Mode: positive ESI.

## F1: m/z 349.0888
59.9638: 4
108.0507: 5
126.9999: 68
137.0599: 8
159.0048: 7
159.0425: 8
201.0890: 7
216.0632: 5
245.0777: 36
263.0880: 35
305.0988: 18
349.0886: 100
C15H18NaO8+; most likely C15H18O8 as [M+Na]+. No structure assigned. tR 5.5 min.
Annotated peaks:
  126.9999: C3H4NaO4+
  137.0599: C8H9O2+
  159.0048: C7H4NaO3+
  201.0890: C11H14NaO2+
  245.0777: C12H14NaO4+
  263.0880: C12H16NaO5+ (loss of C3H2O3)
  305.0988: C14H18NaO6+ (loss of CO2)
  349.0886: C15H18NaO8+ precursor

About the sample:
Source: Nicotiana benthamiana
Acquired on: Q Exactive
Genotype: transient expression of PmSPS1 and KOMT1
Title: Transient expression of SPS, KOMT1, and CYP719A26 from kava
Keywords: PmCYP719A26, kava
Repository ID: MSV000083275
